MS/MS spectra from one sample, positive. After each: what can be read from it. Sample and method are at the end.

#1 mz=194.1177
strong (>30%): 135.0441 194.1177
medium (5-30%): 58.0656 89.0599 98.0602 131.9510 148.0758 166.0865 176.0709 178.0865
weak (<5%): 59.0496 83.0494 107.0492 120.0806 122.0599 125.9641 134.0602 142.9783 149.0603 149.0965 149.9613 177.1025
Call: The ion is C11H16NO2+. (p = 0.99). Retention 9.4 min.
Possible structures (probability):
  (3-carboxyphenyl)methyl-trimethylazanium, C[N+](C)(C)Cc1cccc(C(=O)O)c1 as [M]+, p=0.16
  (4-carboxyphenyl)methyl-trimethylazanium, C[N+](C)(C)Cc1ccc(C(=O)O)cc1 as [M]+, p=0.15
  1,3-Benzodioxolylbutanamine, CCC(N)Cc1ccc2c(c1)OCO2 as [M+H]+, p=0.08
  C[N+](C)(C)Cc1ccc2c(c1)OCO2 as [M]+ (in silico), p=0.03
  none of these, p=0.58

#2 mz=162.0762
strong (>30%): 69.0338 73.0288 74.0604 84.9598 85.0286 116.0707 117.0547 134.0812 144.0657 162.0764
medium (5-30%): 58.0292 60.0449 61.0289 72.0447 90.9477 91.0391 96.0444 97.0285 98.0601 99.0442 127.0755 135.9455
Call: The ion is C6H12NO4+. (p = 1.00). Retention 9.4 min.

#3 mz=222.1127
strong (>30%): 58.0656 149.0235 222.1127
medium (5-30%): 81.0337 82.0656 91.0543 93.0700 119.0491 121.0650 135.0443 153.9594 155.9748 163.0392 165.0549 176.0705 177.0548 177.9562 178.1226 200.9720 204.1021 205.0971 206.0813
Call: C12H16NO3+; most likely C12H15NO3 as [M+H]+. No structure assigned. (p = 0.81). Retention 9.5 min.

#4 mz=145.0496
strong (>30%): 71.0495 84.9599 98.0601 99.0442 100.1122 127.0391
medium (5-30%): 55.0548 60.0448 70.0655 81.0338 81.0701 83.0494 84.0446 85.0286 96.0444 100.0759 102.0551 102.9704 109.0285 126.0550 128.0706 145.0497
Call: The ion is C6H9O4+. (p = 1.00). Retention 9.5 min.

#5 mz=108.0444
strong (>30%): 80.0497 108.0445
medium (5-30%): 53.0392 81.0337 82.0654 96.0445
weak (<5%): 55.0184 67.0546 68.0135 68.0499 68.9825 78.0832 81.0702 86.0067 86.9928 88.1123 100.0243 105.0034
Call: The ion is C6H6NO+. (p = 0.99). Retention 9.5 min.
Possible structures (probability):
  3-amino-4-hydroxycyclohexa-2,5-dien-1-one, NC1=CC(=O)C=CC1O as [M+H-H2O]+, p=0.12
  Pyridine-3-carbaldehyde, O=Cc1cccnc1 as [M+H]+, p=0.05
  none of these, p=0.83

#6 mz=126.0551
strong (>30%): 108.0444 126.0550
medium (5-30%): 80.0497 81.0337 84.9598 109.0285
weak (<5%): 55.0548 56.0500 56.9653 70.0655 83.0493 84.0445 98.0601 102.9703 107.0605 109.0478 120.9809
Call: C6H8NO2+; most likely C6H7NO2 as [M+H]+. No structure assigned. Class: Phenols. (p = 0.96). Retention 9.5 min.
Possible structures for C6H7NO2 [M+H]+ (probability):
  4-aminobenzene-1,3-diol, Nc1ccc(O)cc1O, p=0.07
  4-Aminocatechol, Nc1ccc(O)c(O)c1, p=0.07
  3-aminobenzene-1,2-diol, Nc1cccc(O)c1O, p=0.07
  2-aminobenzene-1,3-diol, Nc1c(O)cccc1O, p=0.05
  aminohydroquinone, Nc1cc(O)ccc1O, p=0.04
  none of these, p=0.70

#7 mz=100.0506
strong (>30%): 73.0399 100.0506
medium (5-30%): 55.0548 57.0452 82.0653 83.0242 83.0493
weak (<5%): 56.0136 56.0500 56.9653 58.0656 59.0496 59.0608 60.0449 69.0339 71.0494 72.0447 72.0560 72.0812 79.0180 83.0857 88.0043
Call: C3H6N3O+; most likely C3H5N3O as [M+H]+. No structure assigned. (p = 0.98). Retention 9.5 min.
Possible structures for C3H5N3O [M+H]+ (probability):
  cyanomethylurea, N#CCNC(N)=O, p=0.13
  5-amino-1H-imidazol-4-ol, Nc1[nH]cnc1O, p=0.07
  N=C1OC(=N)C1N (in silico), p=0.06
  4-amino-1,3-dihydroimidazol-2-one, Nc1c[nH]c(=O)[nH]1, p=0.05
  2,5-dihydro-1H-1,3,5-triazin-6-one, O=C1NC=NCN1, p=0.05
  none of these, p=0.64

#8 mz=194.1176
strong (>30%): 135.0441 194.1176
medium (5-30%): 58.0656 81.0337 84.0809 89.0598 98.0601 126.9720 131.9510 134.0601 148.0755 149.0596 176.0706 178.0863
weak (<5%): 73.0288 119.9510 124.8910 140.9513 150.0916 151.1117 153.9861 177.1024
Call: The ion is C11H16NO2+. (p = 0.99). Retention 9.6 min.
Possible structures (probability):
  (3-carboxyphenyl)methyl-trimethylazanium, C[N+](C)(C)Cc1cccc(C(=O)O)c1 as [M]+, p=0.16
  (4-carboxyphenyl)methyl-trimethylazanium, C[N+](C)(C)Cc1ccc(C(=O)O)cc1 as [M]+, p=0.15
  1,3-Benzodioxolylbutanamine, CCC(N)Cc1ccc2c(c1)OCO2 as [M+H]+, p=0.08
  C[N+](C)(C)Cc1ccc2c(c1)OCO2 as [M]+ (in silico), p=0.03
  none of these, p=0.58

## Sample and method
Organism or sample type: Homo sapiens
Mass spectrometer: Q Exactive
Study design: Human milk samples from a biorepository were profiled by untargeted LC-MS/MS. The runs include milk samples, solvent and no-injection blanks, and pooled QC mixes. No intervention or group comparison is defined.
Material: human milk
Keywords: Human milk, Breastmilk
